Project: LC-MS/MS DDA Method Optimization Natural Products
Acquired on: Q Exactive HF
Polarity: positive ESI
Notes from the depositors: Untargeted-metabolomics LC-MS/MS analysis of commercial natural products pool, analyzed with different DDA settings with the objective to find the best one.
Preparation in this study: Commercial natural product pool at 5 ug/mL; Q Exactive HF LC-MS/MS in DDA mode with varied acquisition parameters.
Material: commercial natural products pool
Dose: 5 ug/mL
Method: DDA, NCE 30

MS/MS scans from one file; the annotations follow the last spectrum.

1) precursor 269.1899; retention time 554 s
{"ms2": [[67.0548,17,"C5H7+"],[69.0705,11,"C5H9+"],[83.0863,11,"C6H11+"],[95.0496,68,"C6H7O+"],[95.0860,14,"C7H11+"],[159.1170,28,"C12H15+"],[171.1167,15,"C13H15+"],[173.1326,25,"C13H17+"],[174.1404,17,"C13H18+•"],[185.1329,12,"C14H17+"],[199.1117,27,"C14H15O+"],[209.1324,11,"C16H17+"],[211.1481,23,"C16H19+"],[213.1274,54,"C15H17O+"],[227.1430,11,"C16H19O+"],[241.1949,43,"C18H25+"],[251.1789,14,"C19H23+"],[269.1898,100,"precursor"]]}
2) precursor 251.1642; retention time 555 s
{"ms2": [[59.0498,15,"C3H7O+"],[81.0702,9,"C6H9+"],[93.0701,6,"C7H9+"],[95.0859,9,"C7H11+"],[98.9847,6],[107.0855,6,"C8H11+"],[109.1016,6,"C8H13+"],[121.1012,10,"C9H13+"],[123.1163,5,"C9H15+"],[173.1325,7,"C13H17+"],[191.1431,100,"C13H19O+"],[209.1319,14],[215.1446,7],[227.8993,7],[236.1531,7]]}
3) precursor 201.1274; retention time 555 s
{"ms2": [[55.9348,2],[119.0861,2,"C9H11+"],[128.1437,3],[128.9507,6],[131.0854,8,"C10H11+"],[145.1010,6,"C11H13+"],[146.9619,2],[147.9633,2],[158.1088,9,"C12H14+•"],[159.0807,3,"C11H11O+"],[159.9602,2],[161.0477,2],[172.0877,2],[173.1327,36,"C13H17+"],[177.9570,2],[186.1038,11,"C13H14O+•"],[201.1274,100,"precursor"]]}

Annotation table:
1 (269.1899): Ion formula C19H25O+; adduct and structure open. Estimated probability 1.00.
2 (251.1642): C15H23O3+; most likely C15H22O3 as [M+H]+. No structure assigned.
Chance of each structure for C15H22O3 [M+H]+: 7% (4-but-2-enoyl-3,5,5-trimethylcyclohex-2-en-1-yl) acetate, CC=CC(=O)C1C(C)=CC(OC(C)=O)CC1(C)C | 4% Furandiol, CC1(C)CC2C(O)c3cocc3CC(C)(O)C2C1 | 89% none of these
3 (201.1274): Ion formula C14H17O+; adduct and structure open. Possibly formed in the source. Estimated probability 0.99.
